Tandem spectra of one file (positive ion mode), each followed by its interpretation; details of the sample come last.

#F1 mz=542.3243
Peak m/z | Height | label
86.0966 | 23 | C5H12N+
104.1070 | 84 | C5H14NO+
124.9998 | 10 | C2H6O4P+
184.0734 | 100 | C5H15NO4P+
524.3143 | 7 | C28H47NO6P+ loss of H2O
542.3286 | 13 | C28H49NO7P+ (precursor)
What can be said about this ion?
LPC 20:5, C28H48NO7P, [M+H]+; lysophosphatidylcholine by its class-specific fragments. It comes off at 587 s.

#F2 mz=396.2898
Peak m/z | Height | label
81.0701 | 19 | C6H9+
93.0700 | 34 | C7H9+
94.0653 | 38 | C6H8N+
95.0858 | 16 | C7H11+
96.0809 | 100 | C6H10N+
105.0702 | 14 | C8H9+
107.0855 | 21 | C8H11+
108.0807 | 25 | C7H10N+
109.1015 | 15 | C8H13+
119.0857 | 23 | C9H11+
121.0650 | 29 | C8H9O+
121.1011 | 35 | C9H13+
133.1012 | 18 | C10H13+
136.0758 | 73 | C8H10NO+
147.1168 | 18 | C11H15+
157.1017 | 15 | C12H13+
171.1171 | 14 | C13H15+
188.1072 | 31 | C12H14NO+
259.1698 | 13 | C17H23O2+ loss of C9H15N
355.1877 | 28 | 
361.2012 | 16 | 
378.2803 | 56 | C26H36NO+ loss of H2O
Identity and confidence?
The ion is C26H38NO2+. Confidence 0.99. It comes off at 587 s.

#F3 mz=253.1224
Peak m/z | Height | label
105.0336 | 6 | C7H5O+ loss of C10H12O
175.0755 | 88 | C11H11O2+ loss of C6H6
197.0809 | 4 | 
207.0806 | 11 | C15H11O+ loss of C2H6O
220.0886 | 4 | 
235.1120 | 100 | C17H15O+ loss of H2O
253.1224 | 62 | C17H17O2+ (precursor)
Annotation?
Ion C17H17O2+, likely [M+H]+ of C17H16O2; structure open. Confidence 0.99. It comes off at 588 s.

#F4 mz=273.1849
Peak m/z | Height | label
95.0856 | 3 | C7H11+ loss of C11H14O2
107.0856 | 6 | C8H11+ loss of C10H14O2
119.0854 | 4 | C9H11+ loss of C9H14O2
121.1011 | 5 | C9H13+ loss of C9H12O2
133.1013 | 4 | C10H13+ loss of C8H12O2
135.0806 | 4 | C9H11O+ loss of C9H14O
145.1013 | 4 | C11H13+ loss of C7H12O2
157.1011 | 6 | C12H13+ loss of C6H12O2
159.1170 | 5 | C12H15+ loss of C6H10O2
171.1171 | 8 | C13H15+ loss of C5H10O2
173.1323 | 4 | C13H17+ loss of C5H8O2
185.1324 | 6 | C14H17+ loss of C4H8O2
197.1326 | 4 | C15H17+ loss of C3H8O2
199.1121 | 5 | C14H15O+ loss of C4H10O
213.1285 | 6 | C15H17O+ loss of C3H8O
213.1637 | 5 | C16H21+ loss of C2H4O2
215.1436 | 6 | C15H19O+ loss of C3H6O
227.1798 | 7 | C17H23+ loss of CH2O2
231.1743 | 3 | C16H23O+ loss of C2H2O
237.1645 | 4 | C18H21+ loss of 2 H2O
255.1745 | 23 | C18H23O+ loss of H2O
273.1851 | 100 | C18H25O2+ (precursor)
What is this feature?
The ion is C18H25O2+. Confidence 1.00. It comes off at 590 s.

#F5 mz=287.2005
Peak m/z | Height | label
107.0856 | 4 | C8H11+ loss of C11H16O2
121.1011 | 5 | C9H13+ loss of C10H14O2
133.1013 | 5 | C10H13+ loss of C9H14O2
157.1014 | 8 | C12H13+ loss of C7H14O2
159.1169 | 4 | C12H15+ loss of C7H12O2
165.1276 | 9 | C11H17O+ loss of C8H10O
171.1172 | 8 | C13H15+ loss of C6H12O2
173.1329 | 4 | C13H17+ loss of C6H10O2
185.1328 | 7 | C14H17+ loss of C5H10O2
196.1418 | 5 | 
197.1329 | 5 | C15H17+ loss of C4H10O2
199.1485 | 4 | C15H19+ loss of C4H8O2
213.1289 | 4 | 
213.1638 | 5 | C16H21+ loss of C3H6O2
227.1436 | 5 | C16H19O+ loss of C3H8O
227.1797 | 8 | C17H23+ loss of C2H4O2
237.1639 | 4 | C18H21+ loss of CH6O2
255.1748 | 19 | C18H23O+ loss of CH4O
257.1900 | 10 | C18H25O+ loss of CH2O
269.1532 | 7 | 
270.1787 | 4 | 
287.2004 | 100 | C19H27O2+ (precursor)
Identity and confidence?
The ion is C19H27O2+. Confidence 1.00. It comes off at 590 s.

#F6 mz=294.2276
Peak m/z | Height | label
81.0702 | 5 | C6H9+
87.0442 | 91 | C4H7O2+
95.0856 | 5 | C7H11+ loss of C7H21NO5
97.1014 | 6 | C7H13+ loss of C7H19NO5
101.0962 | 5 | C6H13O+ loss of C8H19NO4
115.1118 | 100 | C7H15O+ loss of C7H17NO4
117.0911 | 32 | C6H13O2+ loss of C8H19NO3
133.1015 | 4 | C10H13+ loss of C4H19NO5
173.1537 | 71 | C10H21O2+ loss of C4H11NO3
194.1261 | 5 | 
197.0810 | 6 | 
248.1731 | 17 | 
249.2051 | 13 | 
276.1682 | 16 | 
277.2022 | 10 | 
Best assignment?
Ion C14H32NO5+, likely [M+NH4]+ of C14H28O5; structure open. Confidence 0.94. It comes off at 591 s.
Possible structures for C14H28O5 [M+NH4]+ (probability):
2-[2-(2-butoxypropoxy)propoxy]propyl formate, CCCCOC(C)COC(C)COC(C)COC=O 0.09
CCCCOCC(C)OCC(C)OCC(C)OC=O (in silico) 0.07
CCCCOCCCOCCCOCCCOC=O (in silico) 0.03
2-[2-(2-butan-2-yloxypropoxy)propoxy]propyl formate, CCC(C)OC(C)COC(C)COC(C)COC=O 0.03
none of these 0.78

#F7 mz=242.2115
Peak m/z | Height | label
81.0701 | 63 | C6H9+ loss of C8H19NO2
83.0857 | 43 | C6H11+ loss of C8H17NO2
93.0699 | 16 | C7H9+ loss of C7H19NO2
95.0856 | 100 | C7H11+ loss of C7H17NO2
97.1012 | 64 | C7H13+ loss of C7H15NO2
105.0699 | 10 | C8H9+ loss of C6H19NO2
107.0856 | 22 | C8H11+ loss of C6H17NO2
109.1013 | 69 | C8H13+ loss of C6H15NO2
111.1168 | 18 | C8H15+ loss of C6H13NO2
119.0856 | 21 | C9H11+ loss of C5H17NO2
121.1012 | 21 | C9H13+ loss of C5H15NO2
123.1169 | 31 | C9H15+ loss of C5H13NO2
125.0961 | 18 | C8H13O+ loss of C6H15NO
133.1012 | 32 | C10H13+ loss of C4H15NO2
137.0960 | 13 | 
147.1167 | 22 | C11H15+ loss of C3H13NO2
151.1119 | 14 | 
165.1641 | 10 | C12H21+ loss of C2H7NO2
189.1638 | 77 | C14H21+ loss of 2 H2O + NH3
207.1746 | 35 | C14H23O+ loss of H2O + NH3
225.1855 | 8 | C14H25O2+ loss of NH3
242.2121 | 17 | C14H28NO2+ (precursor)
Identity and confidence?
The ion is C14H28NO2+. Confidence 1.00. It comes off at 591 s.

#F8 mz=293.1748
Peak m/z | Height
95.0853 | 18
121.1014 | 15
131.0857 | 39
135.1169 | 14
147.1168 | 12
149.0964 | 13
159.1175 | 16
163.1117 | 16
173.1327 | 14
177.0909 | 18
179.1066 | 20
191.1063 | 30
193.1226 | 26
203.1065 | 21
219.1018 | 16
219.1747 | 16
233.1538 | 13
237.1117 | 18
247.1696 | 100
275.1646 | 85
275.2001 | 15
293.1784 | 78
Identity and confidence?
No annotation. It comes off at 593 s.

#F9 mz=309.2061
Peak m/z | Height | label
83.0856 | 14 | C6H11+
115.0390 | 96 | C5H7O3+ loss of C13H22O
119.0855 | 12 | C9H11+ loss of C9H18O4
123.0442 | 12 | C7H7O2+ loss of C11H22O2
133.1013 | 31 | C10H13+ loss of C8H16O4
137.0598 | 41 | C8H9O2+ loss of C10H20O2
147.1168 | 14 | C11H15+ loss of C7H14O4
151.1118 | 16 | C10H15O+ loss of C8H14O3
153.0545 | 17 | C8H9O3+ loss of C10H20O
161.0961 | 12 | C11H13O+ loss of C7H16O3
165.0547 | 46 | C9H9O3+ loss of C9H20O
175.1118 | 25 | C12H15O+ loss of C6H14O3
179.1067 | 31 | C11H15O2+ loss of C7H14O2
193.1224 | 100 | C12H17O2+ loss of C6H12O2
197.0811 | 21 | C10H13O4+ loss of C8H16
221.1172 | 56 | C13H17O3+ loss of C5H12O
225.1485 | 13 | C13H21O3+ loss of C5H8O
239.1276 | 12 | C13H19O4+ loss of C5H10
249.1853 | 23 | C16H25O2+ loss of C2H4O2
253.1431 | 29 | C14H21O4+ loss of C4H8
277.1800 | 17 | C17H25O3+ loss of CH4O
281.2115 | 56 | C17H29O3+ loss of CO
Identity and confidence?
The ion is C18H29O4+. Confidence 1.00. It comes off at 593 s.

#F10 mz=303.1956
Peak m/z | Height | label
81.0701 | 15 | C6H9+
95.0856 | 17 | C7H11+
107.0856 | 10 | C8H11+ loss of C11H16O3
119.0858 | 11 | C9H11+ loss of C10H16O3
121.1013 | 10 | C9H13+ loss of C10H14O3
123.0804 | 10 | C8H11O+ loss of C11H16O2
133.1013 | 14 | C10H13+ loss of C9H14O3
145.1014 | 11 | C11H13+ loss of C8H14O3
157.1015 | 16 | C12H13+ loss of C7H14O3
159.1167 | 13 | C12H15+ loss of C7H12O3
171.1169 | 10 | C13H15+ loss of C6H12O3
173.0965 | 11 | C12H13O+ loss of C7H14O2
173.1327 | 16 | C13H17+ loss of C6H10O3
183.1171 | 10 | C14H15+ loss of C5H12O3
187.1120 | 10 | C13H15O+ loss of C6H12O2
209.1538 | 9 | C13H21O2+ loss of C6H6O
243.1379 | 13 | C16H19O2+ loss of C3H8O
243.1752 | 11 | C17H23O+ loss of C2H4O2
257.1903 | 15 | C18H25O+ loss of CH2O2
285.1491 | 14 | 
285.1852 | 23 | C19H25O2+ loss of H2O
303.1958 | 100 | C19H27O3+ (precursor)
What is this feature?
The ion is C19H27O3+. Confidence 1.00. It comes off at 595 s.

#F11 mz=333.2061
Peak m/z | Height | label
95.0856 | 23 | C7H11+
107.0858 | 17 | C8H11+
109.1015 | 18 | C8H13+
119.0860 | 15 | C9H11+
121.1014 | 20 | C9H13+
133.1014 | 17 | C10H13+
149.0599 | 20 | C9H9O2+ loss of C11H20O2
150.0635 | 19 | 
157.1017 | 15 | C12H13+ loss of C8H16O4
159.1170 | 18 | C12H15+ loss of C8H14O4
171.1172 | 18 | C13H15+ loss of C7H14O4
185.1328 | 16 | C14H17+ loss of C6H12O4
199.1118 | 16 | C14H15O+ loss of C6H14O3
203.1434 | 15 | C14H19O+ loss of C6H10O3
213.1272 | 15 | C15H17O+ loss of C5H12O3
231.1384 | 16 | C15H19O2+ loss of C5H10O2
269.1904 | 18 | C19H25O+ loss of CH2O2 + H2O
287.2005 | 30 | C19H27O2+ loss of CH2O2
297.1859 | 19 | C20H25O2+ loss of 2 H2O
303.1966 | 47 | C19H27O3+ loss of CH2O
315.1960 | 45 | C20H27O3+ loss of H2O
333.2054 | 100 | C20H29O4+ (precursor)
Which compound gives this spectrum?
The ion is C20H29O4+. Confidence 1.00. It comes off at 595 s.

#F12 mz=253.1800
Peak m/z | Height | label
95.0492 | 4 | C6H7O+ loss of C9H18O2
97.0285 | 10 | C5H5O2+ loss of C10H20O
123.0441 | 10 | C7H7O2+ loss of C8H18O
141.0547 | 51 | C7H9O3+ loss of C8H16
151.1119 | 6 | C10H15O+ loss of C5H10O2
179.1068 | 21 | C11H15O2+ loss of C4H10O
197.1174 | 100 | C11H17O3+ loss of C4H8
253.1800 | 15 | C15H25O3+ (precursor)
What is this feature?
Ion C15H25O3+, likely [M+H]+ of C15H24O3; structure open. Confidence 0.93. It comes off at 597 s.
Possible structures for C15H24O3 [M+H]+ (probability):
5,7-ditert-butyl-8-oxabicyclo[3.2.1]octane-3,6-dione, CC(C)(C)C1C(=O)C2(C(C)(C)C)CC(=O)CC1O2 0.09
CC(C)(C)CC(=O)C=CC=CC(=O)OC(C)(C)C (in silico) 0.04
none of these 0.87

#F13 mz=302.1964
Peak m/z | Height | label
88.0758 | 5 | 
95.0856 | 7 | C7H11+
97.0649 | 8 | C6H9O+
109.0649 | 9 | C7H9O+ loss of C8H19NO4
111.0806 | 19 | C7H11O+ loss of C8H17NO4
137.1325 | 5 | C10H17+ loss of C5H11NO5
139.0754 | 12 | C8H11O2+ loss of C7H17NO3
141.0910 | 16 | C8H13O2+ loss of C7H15NO3
151.0755 | 16 | C9H11O2+ loss of C6H17NO3
163.1481 | 6 | C12H19+ loss of C3H9NO5
165.1276 | 10 | C11H17O+ loss of C4H11NO4
167.1068 | 70 | C10H15O2+ loss of C5H13NO3
169.0861 | 48 | C9H13O3+ loss of C6H15NO2
179.1432 | 26 | C12H19O+ loss of C3H9NO4
197.1538 | 26 | C12H21O2+ loss of C3H7NO3
207.1381 | 24 | C13H19O2+ loss of C2H9NO3
211.1331 | 59 | C12H19O3+ loss of C3H9NO2
225.1487 | 64 | C13H21O3+ loss of C2H7NO2
253.1437 | 100 | C14H21O4+ loss of CH7NO
267.1592 | 64 | C15H23O4+ loss of H2O + NH3
284.2956 | 13 | 
285.1694 | 11 | C15H25O5+ loss of NH3
Best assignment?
The ion is C15H28NO5+. Confidence 1.00. It comes off at 599 s.

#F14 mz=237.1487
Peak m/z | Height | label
81.0701 | 7 | C6H9+ loss of C8H12O3
83.0859 | 5 | C6H11+ loss of C8H10O3
95.0856 | 8 | C7H11+ loss of C7H10O3
107.0856 | 9 | C8H11+ loss of C6H10O3
109.1015 | 4 | C8H13+ loss of C6H8O3
121.1013 | 9 | C9H13+ loss of C5H8O3
123.0806 | 7 | C8H11O+ loss of C6H10O2
127.0756 | 11 | C7H11O2+ loss of C7H10O
133.1008 | 6 | C10H13+ loss of C4H8O3
135.0807 | 9 | C9H11O+ loss of C5H10O2
135.1171 | 5 | C10H15+ loss of C4H6O3
149.0966 | 5 | C10H13O+ loss of C4H8O2
149.1329 | 5 | C11H17+ loss of C3H4O3
153.0911 | 36 | C9H13O2+ loss of C5H8O
159.1172 | 5 | C12H15+ loss of C2H6O3
173.1327 | 13 | C13H17+ loss of CH2O2 + H2O
175.1488 | 9 | C13H19+ loss of CH2O3
191.1430 | 9 | C13H19O+ loss of CH2O2
201.1641 | 4 | 
209.1539 | 14 | C13H21O2+ loss of CO
219.1384 | 25 | C14H19O2+ loss of H2O
237.1491 | 100 | C14H21O3+ (precursor)
What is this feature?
Ion C14H21O3+, likely [M+H]+ of C14H20O3; structure open. Confidence 0.71. It comes off at 600 s.

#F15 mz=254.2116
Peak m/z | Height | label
81.0701 | 23 | C6H9+ loss of C9H19NO2
83.0857 | 13 | C6H11+ loss of C9H17NO2
93.0699 | 11 | C7H9+ loss of C8H19NO2
95.0856 | 30 | C7H11+ loss of C8H17NO2
97.1013 | 13 | C7H13+ loss of C8H15NO2
107.0858 | 14 | C8H11+ loss of C7H17NO2
109.1013 | 23 | C8H13+ loss of C7H15NO2
111.1170 | 6 | C8H15+ loss of C7H13NO2
121.1013 | 17 | C9H13+ loss of C6H15NO2
124.1122 | 10 | C8H14N+ loss of C7H14O2
135.1169 | 18 | C10H15+ loss of C5H13NO2
138.1278 | 13 | C9H16N+ loss of C6H12O2
149.1328 | 7 | C11H17+ loss of C4H11NO2
152.1435 | 20 | C10H18N+ loss of C5H10O2
166.1583 | 8 | C11H20N+ loss of C4H8O2
170.1179 | 7 | C9H16NO2+ loss of C6H12
191.1797 | 14 | C14H23+ loss of CH5NO2
208.2062 | 44 | C14H26N+ loss of CH2O2
218.1908 | 6 | C15H24N+ loss of 2 H2O
226.2167 | 7 | C14H28NO+ loss of CO
236.2004 | 8 | C15H26NO+ loss of H2O
254.2118 | 100 | C15H28NO2+ (precursor)
What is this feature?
The ion is C15H28NO2+. Confidence 0.99. It comes off at 601 s.

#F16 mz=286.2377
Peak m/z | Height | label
81.0701 | 8 | C6H9+
83.0857 | 5 | C6H11+
95.0856 | 14 | C7H11+ loss of C9H21NO3
97.1013 | 4 | C7H13+ loss of C9H19NO3
107.0856 | 5 | C8H11+ loss of C8H21NO3
109.1013 | 11 | C8H13+ loss of C8H19NO3
121.1012 | 10 | C9H13+ loss of C7H19NO3
135.1169 | 10 | C10H15+ loss of C6H17NO3
138.1278 | 5 | C9H16N+ loss of C7H16O3
152.1435 | 6 | C10H18N+ loss of C6H14O3
191.1795 | 12 | C14H23+ loss of C2H9NO3
208.2062 | 17 | C14H26N+ loss of C2H6O3
209.1902 | 8 | C14H25O+ loss of C2H7NO2
226.2166 | 4 | C14H28NO+ loss of C2H4O2
236.2009 | 5 | C15H26NO+ loss of CH6O2
254.2118 | 100 | C15H28NO2+ loss of CH4O
Which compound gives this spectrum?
Ion C16H32NO3+, likely [M+H]+ of C16H31NO3; structure open. Confidence 0.99. It comes off at 602 s.

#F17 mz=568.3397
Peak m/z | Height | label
86.0966 | 20 | C5H12N+
104.1071 | 81 | C5H14NO+
125.0001 | 9 | C2H6O4P+
184.0735 | 100 | C5H15NO4P+
550.3307 | 8 | C30H49NO6P+ loss of H2O
568.3433 | 16 | C30H51NO7P+ (precursor)
Identity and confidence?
Level 3: LPC 22:6 | C30H50NO7P | [M+H]+. It comes off at 604 s.

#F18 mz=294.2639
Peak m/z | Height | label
85.1013 | 21 | C6H13+
87.0441 | 6 | C4H7O2+
89.0598 | 100 | 
107.0704 | 6 | C4H11O3+ loss of C11H25NO
133.0860 | 28 | 
151.0966 | 69 | C6H15O4+ loss of C9H21N
238.1158 | 6 | 
277.2387 | 24 | 
Which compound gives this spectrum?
Ion C15H36NO4+, likely [M+NH4]+ of C15H32O4; structure open. Class: Organooxygen compounds. Confidence 0.98. It comes off at 604 s.
Possible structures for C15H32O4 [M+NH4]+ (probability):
2-[2-(2-nonoxyethoxy)ethoxy]ethanol, CCCCCCCCCOCCOCCOCCO 0.45
2-[2-[2-(7-methyloctoxy)ethoxy]ethoxy]ethanol, CC(C)CCCCCCOCCOCCOCCO 0.04
none of these 0.51

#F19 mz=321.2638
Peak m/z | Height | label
81.0701 | 9 | C6H9+
85.1013 | 21 | C6H13+
89.0599 | 100 | 
95.0857 | 9 | C7H11+
97.0285 | 11 | C5H5O2+
107.0856 | 11 | C8H11+
109.0649 | 9 | C7H9O+
109.1015 | 9 | C8H13+
121.1013 | 10 | C9H13+
133.0860 | 37 | 
133.1014 | 8 | C10H13+ loss of C7H24O5
145.1017 | 11 | C11H13+ loss of C6H24O5
151.0963 | 8 | C6H15O4+ loss of C11H22O
159.1172 | 8 | C12H15+ loss of C5H22O5
177.1280 | 8 | 
191.1429 | 17 | 
195.1233 | 21 | C8H19O5+ loss of C9H18
219.1381 | 41 | 
280.2615 | 11 | 
289.1802 | 11 | 
289.2168 | 9 | 
303.1958 | 9 | 
What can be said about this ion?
Ion C17H37O5+, likely [M+H]+ of C17H36O5; structure open. Class: Organooxygen compounds. Confidence 0.95. It comes off at 604 s.
Possible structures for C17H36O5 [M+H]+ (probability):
2-[2-[2-(2-nonoxyethoxy)ethoxy]ethoxy]ethanol, CCCCCCCCCOCCOCCOCCOCCO 0.19
none of these 0.81

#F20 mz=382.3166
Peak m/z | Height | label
85.1014 | 21 | C6H13+
89.0598 | 100 | C4H9O2+
133.0861 | 53 | C6H13O3+
151.0970 | 4 | C6H15O4+
177.1121 | 10 | C8H17O4+
215.2007 | 7 | 
239.1489 | 19 | C10H23O6+ loss of C9H21N
341.1712 | 5 | 
365.2906 | 26 | C19H41O6+ loss of NH3
What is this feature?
Ion C19H44NO6+, likely [M+NH4]+ of C19H40O6; structure open. Class: Organooxygen compounds. Confidence 0.99. It comes off at 604 s.
Possible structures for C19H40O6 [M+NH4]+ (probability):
3,6,9,12,15-Pentaoxatetracosan-1-ol, CCCCCCCCCOCCOCCOCCOCCOCCO 0.30
CC(C)CCCCCCOCCOCCOCCOCCOCCO 0.05
CCCCCC(C)CCOCCOCCOCCOCCOCCO 0.03
none of these 0.62

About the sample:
Source given for the study: environmental samples
Instrument: Q Exactive
Preparation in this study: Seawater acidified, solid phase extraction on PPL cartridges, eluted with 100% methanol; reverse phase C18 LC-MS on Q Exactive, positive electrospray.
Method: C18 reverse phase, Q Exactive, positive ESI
Extract: solid phase extraction (PPL), methanol
Material: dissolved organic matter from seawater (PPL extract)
Data set: Lab ETNP 2017 and 2018
